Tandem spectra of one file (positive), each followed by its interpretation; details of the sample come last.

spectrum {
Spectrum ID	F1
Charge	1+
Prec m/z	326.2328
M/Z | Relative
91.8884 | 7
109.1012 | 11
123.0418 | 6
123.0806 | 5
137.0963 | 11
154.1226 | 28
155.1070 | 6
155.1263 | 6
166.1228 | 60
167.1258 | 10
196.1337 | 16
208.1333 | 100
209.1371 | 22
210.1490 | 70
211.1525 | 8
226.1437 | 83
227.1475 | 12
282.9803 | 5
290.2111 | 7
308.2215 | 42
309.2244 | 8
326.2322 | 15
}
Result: C18H32NO4+; most likely C18H31NO4 as [M+H]+. No structure assigned. Observed at 4.3 min.
Peaks: 326.2322 = C18H32NO4+ (precursor) | 308.2215 = C18H30NO3+ (loss of H2O) | 290.2111 = C18H28NO2+ (loss of 2 H2O) | 226.1437 = C12H20NO3+ (loss of C6H12O) | 210.1490 = C12H20NO2+ (loss of C6H12O2) | 208.1333 = C12H18NO2+ (loss of C6H14O2) | 196.1337 = C11H18NO2+ (loss of C7H14O2) | 166.1228 = C10H16NO+ (loss of C8H16O3) | 155.1070 = C9H15O2+ (loss of C9H17NO2) | 154.1226 = C9H16NO+ (loss of C9H16O3) | 137.0963 = C9H13O+ (loss of C9H19NO3) | 123.0806 = C8H11O+ | 109.1012 = C8H13+

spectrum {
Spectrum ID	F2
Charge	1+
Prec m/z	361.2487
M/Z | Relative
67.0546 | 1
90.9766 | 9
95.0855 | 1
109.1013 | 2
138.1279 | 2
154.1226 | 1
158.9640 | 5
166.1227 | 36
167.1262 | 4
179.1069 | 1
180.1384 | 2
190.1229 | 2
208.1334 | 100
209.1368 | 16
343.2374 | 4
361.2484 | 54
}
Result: Best ion formula, uncertain: C21H33N2O3+. Observed at 4.4 min.
Peaks: 361.2484 = C21H33N2O3+ (precursor) | 208.1334 = C12H18NO2+ (loss of C9H15NO) | 166.1227 = C10H16NO+ (loss of C11H17NO2)

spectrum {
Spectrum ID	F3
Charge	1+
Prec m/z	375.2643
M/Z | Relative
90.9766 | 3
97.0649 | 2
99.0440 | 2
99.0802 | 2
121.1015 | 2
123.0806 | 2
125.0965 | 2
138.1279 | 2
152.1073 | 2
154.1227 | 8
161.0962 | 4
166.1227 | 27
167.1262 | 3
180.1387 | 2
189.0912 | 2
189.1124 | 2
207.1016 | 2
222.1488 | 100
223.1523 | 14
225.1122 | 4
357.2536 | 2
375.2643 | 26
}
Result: Formula C22H34N2O3 ([M+H]+), rings plus double bonds: 7. No structure assigned. Observed at 4.5 min.
Peaks: 375.2643 = C22H35N2O3+ (precursor) | 222.1488 = C13H20NO2+ (loss of C9H15NO) | 166.1227 = C10H16NO+ | 154.1227 = C9H16NO+

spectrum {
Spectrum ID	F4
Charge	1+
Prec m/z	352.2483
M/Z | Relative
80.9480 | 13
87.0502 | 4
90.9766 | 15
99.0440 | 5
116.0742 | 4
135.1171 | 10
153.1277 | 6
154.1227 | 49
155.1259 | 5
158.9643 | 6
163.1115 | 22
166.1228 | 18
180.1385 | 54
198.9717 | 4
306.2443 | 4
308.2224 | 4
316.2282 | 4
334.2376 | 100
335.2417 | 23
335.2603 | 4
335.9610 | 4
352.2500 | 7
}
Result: C20H34NO4+; most likely C20H33NO4 as [M+H]+. No structure assigned. Observed at 4.6 min.
Peaks: 352.2500 = C20H34NO4+ (precursor) | 334.2376 = C20H32NO3+ (loss of H2O) | 316.2282 = C20H30NO2+ (loss of 2 H2O) | 308.2224 = C18H30NO3+ (loss of C2H4O) | 180.1385 = C11H18NO+ (loss of C9H16O3) | 166.1228 = C10H16NO+ (loss of C10H18O3) | 163.1115 = C11H15O+ (loss of C9H19NO3) | 154.1227 = C9H16NO+ (loss of C11H18O3) | 153.1277 = C10H17O+ (loss of C10H17NO3) | 135.1171 = C10H15+ | 99.0440 = C5H7O2+

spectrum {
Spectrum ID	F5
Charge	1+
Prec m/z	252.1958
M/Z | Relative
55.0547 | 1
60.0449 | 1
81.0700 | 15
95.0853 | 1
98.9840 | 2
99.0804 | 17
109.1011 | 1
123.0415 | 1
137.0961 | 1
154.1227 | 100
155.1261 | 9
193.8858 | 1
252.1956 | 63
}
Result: The ion is C15H26NO2+. Observed at 4.6 min.
Peaks: 252.1956 = C15H26NO2+ (precursor) | 154.1227 = C9H16NO+ (loss of C6H10O) | 99.0804 = C6H11O+ (loss of C9H15NO) | 81.0700 = C6H9+ (loss of C9H17NO2)

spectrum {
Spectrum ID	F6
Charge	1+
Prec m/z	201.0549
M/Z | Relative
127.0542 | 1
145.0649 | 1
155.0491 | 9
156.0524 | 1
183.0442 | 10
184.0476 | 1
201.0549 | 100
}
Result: C12H9O3+; most likely C12H8O3 as [M+H]+. No structure assigned. Observed at 4.8 min.
Peaks: 201.0549 = C12H9O3+ (precursor) | 183.0442 = C12H7O2+ (loss of H2O) | 155.0491 = C11H7O+ (loss of CH2O2) | 145.0649 = C10H9O+ (loss of C2O2) | 127.0542 = C10H7+ (loss of C2H2O3)

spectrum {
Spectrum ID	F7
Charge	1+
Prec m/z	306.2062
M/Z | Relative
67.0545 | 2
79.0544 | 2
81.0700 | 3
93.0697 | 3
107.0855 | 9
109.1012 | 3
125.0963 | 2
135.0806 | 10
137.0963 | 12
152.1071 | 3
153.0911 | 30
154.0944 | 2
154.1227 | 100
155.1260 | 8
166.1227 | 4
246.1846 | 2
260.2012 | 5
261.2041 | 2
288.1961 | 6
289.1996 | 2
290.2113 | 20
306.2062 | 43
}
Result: C18H28NO3+; most likely C18H27NO3 as [M+H]+. No structure assigned. Observed at 4.8 min.
Peaks: 306.2062 = C18H28NO3+ (precursor) | 288.1961 = C18H26NO2+ (loss of H2O) | 260.2012 = C17H26NO+ (loss of CH2O2) | 166.1227 = C10H16NO+ (loss of C8H12O2) | 154.1227 = C9H16NO+ (loss of C9H12O2) | 153.0911 = C9H13O2+ (loss of C9H15NO) | 137.0963 = C9H13O+ (loss of C9H15NO2) | 135.0806 = C9H11O+ (loss of C9H17NO2) | 107.0855 = C8H11+ (loss of C10H17NO3)

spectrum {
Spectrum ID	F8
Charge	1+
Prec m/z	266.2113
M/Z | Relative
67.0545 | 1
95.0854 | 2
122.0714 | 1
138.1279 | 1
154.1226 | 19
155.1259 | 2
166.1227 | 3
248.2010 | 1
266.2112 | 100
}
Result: The ion is C16H28NO2+. Observed at 4.9 min.
Peaks: 266.2112 = C16H28NO2+ (precursor) | 248.2010 = C16H26NO+ (loss of H2O) | 166.1227 = C10H16NO+ (loss of C6H12O) | 154.1226 = C9H16NO+ (loss of C7H12O) | 95.0854 = C7H11+ (loss of C9H17NO2)

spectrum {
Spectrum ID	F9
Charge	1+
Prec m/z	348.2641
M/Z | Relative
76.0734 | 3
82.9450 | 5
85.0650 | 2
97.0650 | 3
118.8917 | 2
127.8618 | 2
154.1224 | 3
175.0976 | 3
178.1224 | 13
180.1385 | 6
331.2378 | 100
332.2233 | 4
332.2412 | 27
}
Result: The ion is C20H34N3O2+. Observed at 4.9 min.
Peaks: 331.2378 = C20H31N2O2+ (loss of NH3) | 180.1385 = C11H18NO+ (loss of C9H16N2O) | 178.1224 = C11H16NO+ (loss of C9H18N2O)

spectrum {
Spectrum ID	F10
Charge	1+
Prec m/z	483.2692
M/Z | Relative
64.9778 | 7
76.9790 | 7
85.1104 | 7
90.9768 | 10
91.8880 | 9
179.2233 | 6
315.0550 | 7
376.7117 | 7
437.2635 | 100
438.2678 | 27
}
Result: No annotation. Observed at 5.0 min.

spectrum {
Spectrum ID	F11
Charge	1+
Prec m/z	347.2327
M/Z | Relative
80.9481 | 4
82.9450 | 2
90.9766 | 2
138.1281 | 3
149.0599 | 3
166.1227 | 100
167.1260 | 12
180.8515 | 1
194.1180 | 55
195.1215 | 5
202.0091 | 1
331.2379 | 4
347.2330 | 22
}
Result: Best ion formula, uncertain: C20H31N2O3+. Observed at 5.0 min.
Peaks: 347.2330 = C20H31N2O3+ (precursor) | 194.1180 = C11H16NO2+ (loss of C9H15NO) | 166.1227 = C10H16NO+ (loss of C10H15NO2)

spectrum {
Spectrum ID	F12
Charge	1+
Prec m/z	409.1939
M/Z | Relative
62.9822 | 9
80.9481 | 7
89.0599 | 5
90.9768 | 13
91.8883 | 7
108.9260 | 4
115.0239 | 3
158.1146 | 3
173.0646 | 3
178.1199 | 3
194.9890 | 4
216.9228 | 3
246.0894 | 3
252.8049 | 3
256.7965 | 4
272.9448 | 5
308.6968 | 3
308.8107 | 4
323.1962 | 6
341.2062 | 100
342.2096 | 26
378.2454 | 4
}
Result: Unknown. Observed at 5.4 min.

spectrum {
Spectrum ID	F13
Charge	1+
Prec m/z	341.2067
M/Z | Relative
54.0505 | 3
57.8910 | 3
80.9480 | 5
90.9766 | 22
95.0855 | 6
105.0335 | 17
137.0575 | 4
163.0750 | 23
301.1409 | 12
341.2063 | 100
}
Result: Unassigned. Observed at 5.9 min.

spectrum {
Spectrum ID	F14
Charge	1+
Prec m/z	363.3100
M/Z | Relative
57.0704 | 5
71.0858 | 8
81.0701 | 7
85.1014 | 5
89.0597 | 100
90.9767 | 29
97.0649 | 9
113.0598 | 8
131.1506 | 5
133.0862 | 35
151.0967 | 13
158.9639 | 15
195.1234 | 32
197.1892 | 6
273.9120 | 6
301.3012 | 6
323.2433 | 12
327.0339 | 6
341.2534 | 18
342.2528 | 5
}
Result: C20H43O5+; most likely C20H42O5 as [M+H]+. No structure assigned. Likely class: Organooxygen compounds. Observed at 6.0 min.
Possible structures for C20H42O5 [M+H]+ (probability): 3,6,9,12-Tetraoxatetracosan-1-ol, CCCCCCCCCCCCOCCOCCOCCOCCO: 0.30 | 2-[2-[2-[2-(3-methylundecoxy)ethoxy]ethoxy]ethoxy]ethanol, CCCCCCCCC(C)CCOCCOCCOCCOCCO: 0.03 | 2-[2-[2-(2-dodecan-2-yloxyethoxy)ethoxy]ethoxy]ethanol, CCCCCCCCCCC(C)OCCOCCOCCOCCO: 0.03 | not listed: 0.64
Peaks: 197.1892 = C13H25O+ (loss of C7H18O4) | 195.1234 = C8H19O5+ (loss of C12H24) | 151.0967 = C6H15O4+ | 113.0598 = C6H9O2+ | 97.0649 = C6H9O+ | 85.1014 = C6H13+ | 81.0701 = C6H9+ | 71.0858 = C5H11+ | 57.0704 = C4H9+

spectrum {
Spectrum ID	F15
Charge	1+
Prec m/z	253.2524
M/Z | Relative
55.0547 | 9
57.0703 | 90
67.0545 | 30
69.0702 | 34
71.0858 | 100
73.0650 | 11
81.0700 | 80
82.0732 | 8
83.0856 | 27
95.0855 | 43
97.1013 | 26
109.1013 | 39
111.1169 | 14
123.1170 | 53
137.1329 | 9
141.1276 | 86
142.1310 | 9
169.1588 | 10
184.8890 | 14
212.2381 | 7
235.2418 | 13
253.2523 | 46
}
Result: The ion is C17H33O+. Observed at 6.1 min.
Peaks: 253.2523 = C17H33O+ (precursor) | 235.2418 = C17H31+ (loss of H2O) | 169.1588 = C11H21O+ (loss of C6H12) | 141.1276 = C9H17O+ (loss of C8H16) | 137.1329 = C10H17+ (loss of C7H16O) | 123.1170 = C9H15+ (loss of C8H18O) | 111.1169 = C8H15+ (loss of C9H18O) | 109.1013 = C8H13+ (loss of C9H20O) | 97.1013 = C7H13+ (loss of C10H20O) | 95.0855 = C7H11+ (loss of C10H22O) | 83.0856 = C6H11+ (loss of C11H22O) | 81.0700 = C6H9+ (loss of C11H24O) | 73.0650 = C4H9O+ (loss of C13H24) | 71.0858 = C5H11+ (loss of C12H22O) | 69.0702 = C5H9+ (loss of C12H24O) | 67.0545 = C5H7+ (loss of C12H26O) | 57.0703 = C4H9+ (loss of C13H24O) | 55.0547 = C4H7+ (loss of C13H26O)

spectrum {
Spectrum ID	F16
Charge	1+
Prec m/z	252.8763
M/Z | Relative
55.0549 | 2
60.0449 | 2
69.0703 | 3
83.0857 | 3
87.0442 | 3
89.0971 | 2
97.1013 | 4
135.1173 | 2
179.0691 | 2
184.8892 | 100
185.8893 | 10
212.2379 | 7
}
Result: No annotation. Observed at 6.7 min.

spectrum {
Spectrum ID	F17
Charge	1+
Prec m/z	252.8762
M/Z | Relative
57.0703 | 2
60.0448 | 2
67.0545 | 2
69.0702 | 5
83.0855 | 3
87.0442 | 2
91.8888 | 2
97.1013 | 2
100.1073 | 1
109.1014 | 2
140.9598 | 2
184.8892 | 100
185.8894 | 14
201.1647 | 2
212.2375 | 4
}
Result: No annotation. Observed at 7.0 min.

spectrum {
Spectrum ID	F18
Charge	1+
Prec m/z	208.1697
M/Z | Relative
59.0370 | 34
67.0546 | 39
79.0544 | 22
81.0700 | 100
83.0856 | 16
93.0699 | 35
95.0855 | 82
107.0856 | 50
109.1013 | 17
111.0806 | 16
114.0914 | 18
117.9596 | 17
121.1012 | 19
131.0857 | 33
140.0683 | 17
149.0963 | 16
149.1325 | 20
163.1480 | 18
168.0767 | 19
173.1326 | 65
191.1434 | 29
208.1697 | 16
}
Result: The ion is C13H22NO+. Observed at 7.0 min.
Peaks: 208.1697 = C13H22NO+ (precursor) | 191.1434 = C13H19O+ (loss of NH3) | 173.1326 = C13H17+ (loss of H2O + NH3) | 163.1480 = C12H19+ (loss of CH3NO) | 149.1325 = C11H17+ (loss of C2H5NO) | 149.0963 = C10H13O+ (loss of C3H9N) | 131.0857 = C10H11+ (loss of C3H11NO) | 121.1012 = C9H13+ (loss of C4H9NO) | 114.0914 = C6H12NO+ (loss of C7H10) | 111.0806 = C7H11O+ (loss of C6H11N) | 109.1013 = C8H13+ (loss of C5H9NO) | 107.0856 = C8H11+ (loss of C5H11NO) | 95.0855 = C7H11+ (loss of C6H11NO) | 93.0699 = C7H9+ (loss of C6H13NO) | 83.0856 = C6H11+ (loss of C7H11NO) | 81.0700 = C6H9+ (loss of C7H13NO) | 79.0544 = C6H7+ (loss of C7H15NO) | 67.0546 = C5H7+ (loss of C8H15NO)

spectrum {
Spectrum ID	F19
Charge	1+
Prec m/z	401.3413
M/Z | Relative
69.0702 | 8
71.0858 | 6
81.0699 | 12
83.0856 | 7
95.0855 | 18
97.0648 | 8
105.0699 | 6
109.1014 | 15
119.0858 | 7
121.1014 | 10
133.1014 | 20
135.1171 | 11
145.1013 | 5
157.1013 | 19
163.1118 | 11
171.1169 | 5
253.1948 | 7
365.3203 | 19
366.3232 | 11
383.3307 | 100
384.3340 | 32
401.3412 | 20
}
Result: C27H45O2+; most likely C27H44O2 as [M+H]+. No structure assigned. Observed at 7.1 min.
Possible structures for C27H44O2 [M+H]+ (probability): cholesta-5,7-dien-3beta,25-diol, CC(CCCC(C)(C)O)C1CCC2C3=CC=C4CC(O)CCC4(C)C3CCC21C: 0.05 | alfacalcidol, C=C1C(=CC=C2CCCC3(C)C2CCC3C(C)CCCC(C)C)CC(O)CC1O: 0.04 | CC(C)CCCC(C)C1CCC2C3=C(C(=O)CC21C)C1(C)CCC(O)CC1CC3: 0.04 | not listed: 0.87
Peaks: 401.3412 = C27H45O2+ (precursor) | 383.3307 = C27H43O+ (loss of H2O) | 365.3203 = C27H41+ (loss of 2 H2O) | 171.1169 = C13H15+ | 163.1118 = C11H15O+ | 157.1013 = C12H13+ | 145.1013 = C11H13+ | 135.1171 = C10H15+ | 133.1014 = C10H13+ | 121.1014 = C9H13+ | 119.0858 = C9H11+ | 109.1014 = C8H13+ | 105.0699 = C8H9+ | 97.0648 = C6H9O+ | 95.0855 = C7H11+ | 83.0856 = C6H11+ | 81.0699 = C6H9+ | 71.0858 = C5H11+ | 69.0702 = C5H9+

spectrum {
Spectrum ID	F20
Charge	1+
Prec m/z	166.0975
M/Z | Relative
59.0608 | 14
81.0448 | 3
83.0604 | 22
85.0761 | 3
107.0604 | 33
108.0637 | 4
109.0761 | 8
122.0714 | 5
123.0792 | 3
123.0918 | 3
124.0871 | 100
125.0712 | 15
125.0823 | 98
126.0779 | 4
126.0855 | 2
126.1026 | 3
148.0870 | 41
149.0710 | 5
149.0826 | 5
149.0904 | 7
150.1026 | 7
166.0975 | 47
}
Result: The ion is C8H12N3O+. Observed at 8.2 min.
Peaks: 166.0975 = C8H12N3O+ (precursor) | 149.0710 = C8H9N2O+ (loss of NH3) | 148.0870 = C8H10N3+ (loss of H2O) | 125.0712 = C6H9N2O+ (loss of C2H3N) | 124.0871 = C6H10N3+ (loss of C2H2O) | 122.0714 = C6H8N3+ (loss of C2H4O) | 109.0761 = C6H9N2+ (loss of C2H3NO) | 107.0604 = C6H7N2+ (loss of C2H5NO) | 83.0604 = C4H7N2+ (loss of C4H5NO) | 59.0608 = C2H7N2+ (loss of C6H5NO)

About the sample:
Organism: Homo sapiens
Instrument: Q Exactive
Material: stool
Clinical group: schizophrenia
Method: positive mode, Q Exactive
Study: Schizophrenia and aging study
Keywords: Metabolomics, Stool, LC/MS
